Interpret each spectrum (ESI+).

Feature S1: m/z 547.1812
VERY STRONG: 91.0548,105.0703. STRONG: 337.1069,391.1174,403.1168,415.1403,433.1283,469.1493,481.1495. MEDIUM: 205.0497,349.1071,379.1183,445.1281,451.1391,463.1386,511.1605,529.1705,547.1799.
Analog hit: 1-[2,4,6-Trihydroxy-3,5-bis(beta-D-glucopyranosyl)phenyl]-3-phenyl-1-propanone | O=C(CCc1ccccc1)c1c(O)c(C2OC(CO)C(O)C(O)C2O)c(O)c(C2OC(CO)C(O)C(O)C2O)c1O | [M+H-H2O]+ | delta -18.0106 | -H2O. Ion formula C27H31O12+. The link is tentative. Energy setting: 27.5.
Peaks: 91.0548: C7H7+; 105.0703: C8H9+; 205.0497: C11H9O4+; 337.1069: C20H17O5+; 349.1071: C21H17O5+; 379.1183: C22H19O6+; 403.1168: C24H19O6+; 415.1403: C22H23O8+; 433.1283: C25H21O7+; 445.1281: C26H21O7+; 451.1391: C25H23O8+ (C2H8O4 lost); 463.1386: C26H23O8+ (CH8O4 lost); 469.1493: C25H25O9+ (C2H6O3 lost); 481.1495: C26H25O9+ (CH6O3 lost); 511.1605: C27H27O10+ (2 H2O lost); 529.1705: C27H29O11+ (H2O lost); 547.1799: C27H31O12+ (precursor)

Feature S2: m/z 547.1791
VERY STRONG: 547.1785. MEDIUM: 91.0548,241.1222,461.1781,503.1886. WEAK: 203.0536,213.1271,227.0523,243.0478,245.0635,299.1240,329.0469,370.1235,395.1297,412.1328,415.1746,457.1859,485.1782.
Ion C25H32NaO12+, likely [M+Na]+ of C25H32O12; structure open. (p = 0.98). Energy setting: 27.5.
Peaks: 91.0548: C7H7+; 227.0523: C8H12NaO6+; 241.1222: C16H17O2+; 243.0478: C8H12NaO7+; 245.0635: C8H14NaO7+; 415.1746: C23H27O7+; 461.1781: C22H30NaO9+ (C3H2O3 lost); 485.1782: C24H30NaO9+ (CH2O3 lost); 503.1886: C24H32NaO10+ (CO2 lost); 547.1785: C25H32NaO12+ (precursor)

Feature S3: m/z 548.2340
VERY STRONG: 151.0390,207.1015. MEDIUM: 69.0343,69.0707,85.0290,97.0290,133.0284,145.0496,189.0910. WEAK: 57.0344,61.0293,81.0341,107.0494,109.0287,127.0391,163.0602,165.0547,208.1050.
Ion C24H38NO13+, likely [M+NH4]+ of C24H34O13; structure open. (p = 0.99). Energy setting: 27.5.
Peaks: 69.0343: C4H5O+; 69.0707: C5H9+; 85.0290: C4H5O2+; 97.0290: C5H5O2+; 127.0391: C6H7O3+; 133.0284: C8H5O2+; 145.0496: C6H9O4+; 151.0390: C8H7O3+; 189.0910: C12H13O2+; 207.1015: C12H15O3+

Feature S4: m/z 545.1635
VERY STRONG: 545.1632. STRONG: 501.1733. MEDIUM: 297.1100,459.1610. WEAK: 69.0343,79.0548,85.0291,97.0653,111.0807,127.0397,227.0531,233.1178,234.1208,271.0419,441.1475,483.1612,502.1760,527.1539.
Ion C25H30NaO12+, likely [M+Na]+ of C25H30O12; structure open. (p = 0.94). Energy setting: 27.5.
Chance of each structure for C25H30O12 [M+Na]+: COc1ccc(C2=COC3CC(OC4OC(COC(=O)CC(=O)O)C(O)C(O)C4O)CCC3C2=O)cc1 0.43; something else 0.57
Peaks: 97.0653: C6H9O+; 227.0531: C8H12NaO6+; 271.0419: C9H12NaO8+; 297.1100: C16H18NaO4+; 483.1612: C24H28NaO9+ (CH2O3 lost); 501.1733: C24H30NaO10+ (CO2 lost); 527.1539: C25H28NaO11+ (H2O lost); 545.1632: C25H30NaO12+ (precursor)

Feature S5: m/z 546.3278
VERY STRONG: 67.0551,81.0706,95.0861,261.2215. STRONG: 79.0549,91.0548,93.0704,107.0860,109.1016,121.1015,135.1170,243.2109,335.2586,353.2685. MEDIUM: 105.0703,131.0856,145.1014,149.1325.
Ion C27H48NO10+, likely [M+NH4]+ of C27H44O10; structure open. Likely class: Fatty Acyls. (p = 0.92). Energy setting: 27.5.
Peaks: 67.0551: C5H7+; 79.0549: C6H7+; 81.0706: C6H9+; 91.0548: C7H7+; 93.0704: C7H9+; 95.0861: C7H11+; 105.0703: C8H9+; 107.0860: C8H11+; 109.1016: C8H13+; 121.1015: C9H13+; 131.0856: C10H11+; 135.1170: C10H15+; 145.1014: C11H13+; 149.1325: C11H17+; 243.2109: C18H27+; 261.2215: C18H29O+; 335.2586: C21H35O3+; 353.2685: C21H37O4+

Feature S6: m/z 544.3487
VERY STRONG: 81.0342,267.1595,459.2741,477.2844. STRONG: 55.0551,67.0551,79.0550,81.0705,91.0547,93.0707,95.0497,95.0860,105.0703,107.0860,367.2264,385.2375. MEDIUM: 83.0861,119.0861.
Ion C28H50NO9+, likely [M+NH4]+ of C28H46O9; structure open. (p = 0.98). Energy setting: 27.5.
Peaks: 55.0551: C4H7+; 67.0551: C5H7+; 79.0550: C6H7+; 81.0342: C5H5O+; 81.0705: C6H9+; 83.0861: C6H11+; 91.0547: C7H7+; 93.0707: C7H9+; 95.0497: C6H7O+; 95.0860: C7H11+; 105.0703: C8H9+; 107.0860: C8H11+; 119.0861: C9H11+; 267.1595: C15H23O4+; 459.2741: C27H39O6+ (CH11NO3 lost); 477.2844: C27H41O7+ (CH9NO2 lost)

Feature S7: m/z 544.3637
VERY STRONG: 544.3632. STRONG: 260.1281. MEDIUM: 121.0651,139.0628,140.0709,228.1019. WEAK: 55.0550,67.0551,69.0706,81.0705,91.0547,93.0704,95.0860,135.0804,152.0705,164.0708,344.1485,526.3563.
The ion is C32H50NO6+. (p = 0.91). Energy setting: 27.5.
Peaks: 55.0550: C4H7+; 67.0551: C5H7+; 69.0706: C5H9+; 81.0705: C6H9+; 91.0547: C7H7+; 93.0704: C7H9+; 95.0860: C7H11+; 121.0651: C8H9O+; 135.0804: C9H11O+; 139.0628: C7H9NO2+•; 140.0709: C7H10NO2+; 152.0705: C8H10NO2+; 164.0708: C9H10NO2+; 228.1019: C14H14NO2+; 260.1281: C15H18NO3+; 344.1485: C19H22NO5+; 544.3632: C32H50NO6+ (precursor)

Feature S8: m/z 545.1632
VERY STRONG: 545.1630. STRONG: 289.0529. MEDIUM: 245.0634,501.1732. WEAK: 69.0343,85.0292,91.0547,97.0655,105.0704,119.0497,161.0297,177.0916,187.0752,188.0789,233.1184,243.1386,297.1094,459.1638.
Ion C25H30NaO12+, likely [M+Na]+ of C25H30O12; structure open. (p = 0.99). Energy setting: 27.5.
Chance of each structure for C25H30O12 [M+Na]+: COc1ccc(C2=COC3CC(OC4OC(COC(=O)CC(=O)O)C(O)C(O)C4O)CCC3C2=O)cc1 0.42; something else 0.58
Peaks: 69.0343: C4H5O+; 85.0292: C4H5O2+; 91.0547: C7H7+; 97.0655: C6H9O+; 105.0704: C8H9+; 119.0497: C8H7O+; 177.0916: C11H13O2+; 187.0752: C12H11O2+; 243.1386: C16H19O2+; 245.0634: C8H14NaO7+; 289.0529: C9H14NaO9+; 297.1094: C16H18NaO4+; 459.1638: C22H28NaO9+ (C3H2O3 lost); 501.1732: C24H30NaO10+ (CO2 lost); 545.1630: C25H30NaO12+ (precursor)

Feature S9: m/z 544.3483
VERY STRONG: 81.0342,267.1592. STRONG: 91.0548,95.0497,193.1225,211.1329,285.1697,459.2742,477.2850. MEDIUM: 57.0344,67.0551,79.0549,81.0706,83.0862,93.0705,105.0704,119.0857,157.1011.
Ion C28H50NO9+, likely [M+NH4]+ of C28H46O9; structure open. (p = 0.98). Energy setting: 27.5.
Peaks: 57.0344: C3H5O+; 67.0551: C5H7+; 79.0549: C6H7+; 81.0342: C5H5O+; 81.0706: C6H9+; 83.0862: C6H11+; 91.0548: C7H7+; 93.0705: C7H9+; 95.0497: C6H7O+; 105.0704: C8H9+; 119.0857: C9H11+; 157.1011: C12H13+; 193.1225: C12H17O2+; 211.1329: C12H19O3+; 267.1592: C15H23O4+; 285.1697: C15H25O5+; 459.2742: C27H39O6+ (CH11NO3 lost); 477.2850: C27H41O7+ (CH9NO2 lost)

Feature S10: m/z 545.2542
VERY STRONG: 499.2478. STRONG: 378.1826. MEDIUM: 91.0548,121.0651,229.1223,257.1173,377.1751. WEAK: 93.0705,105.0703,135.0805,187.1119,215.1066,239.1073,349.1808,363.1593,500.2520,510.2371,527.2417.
Tentative composition C33H37O7+. (p = 0.80). Energy setting: 27.5.
Peaks: 91.0548: C7H7+; 121.0651: C8H9O+; 229.1223: C15H17O2+; 257.1173: C16H17O3+; 377.1751: C24H25O4+; 378.1826: C24H26O4+•; 499.2478: C32H35O5+ (CH2O2 lost)

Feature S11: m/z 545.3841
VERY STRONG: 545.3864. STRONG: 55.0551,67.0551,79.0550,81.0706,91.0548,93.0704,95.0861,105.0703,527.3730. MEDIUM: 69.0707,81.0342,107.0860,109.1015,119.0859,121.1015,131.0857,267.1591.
The ion is C33H53O6+. (p = 0.94). Energy setting: 27.5.
Peaks: 55.0551: C4H7+; 67.0551: C5H7+; 69.0707: C5H9+; 79.0550: C6H7+; 81.0342: C5H5O+; 81.0706: C6H9+; 91.0548: C7H7+; 93.0704: C7H9+; 95.0861: C7H11+; 105.0703: C8H9+; 107.0860: C8H11+; 109.1015: C8H13+; 119.0859: C9H11+; 121.1015: C9H13+; 131.0857: C10H11+; 267.1591: C15H23O4+; 527.3730: C33H51O5+ (H2O lost); 545.3864: C33H53O6+ (precursor)

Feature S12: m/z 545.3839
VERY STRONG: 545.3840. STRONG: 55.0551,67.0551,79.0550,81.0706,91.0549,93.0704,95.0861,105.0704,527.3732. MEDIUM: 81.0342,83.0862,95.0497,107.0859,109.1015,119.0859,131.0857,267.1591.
The ion is C33H53O6+. (p = 0.94). Energy setting: 27.5.
Peaks: 55.0551: C4H7+; 67.0551: C5H7+; 79.0550: C6H7+; 81.0342: C5H5O+; 81.0706: C6H9+; 83.0862: C6H11+; 91.0549: C7H7+; 93.0704: C7H9+; 95.0497: C6H7O+; 95.0861: C7H11+; 105.0704: C8H9+; 107.0859: C8H11+; 109.1015: C8H13+; 119.0859: C9H11+; 131.0857: C10H11+; 267.1591: C15H23O4+; 527.3732: C33H51O5+ (H2O lost); 545.3840: C33H53O6+ (precursor)

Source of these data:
Study organism: Stemona japonica
Acquired on: Q Exactive
Project: Reference metabolome of Stemona japonica, several tissues, redundant spectra removed
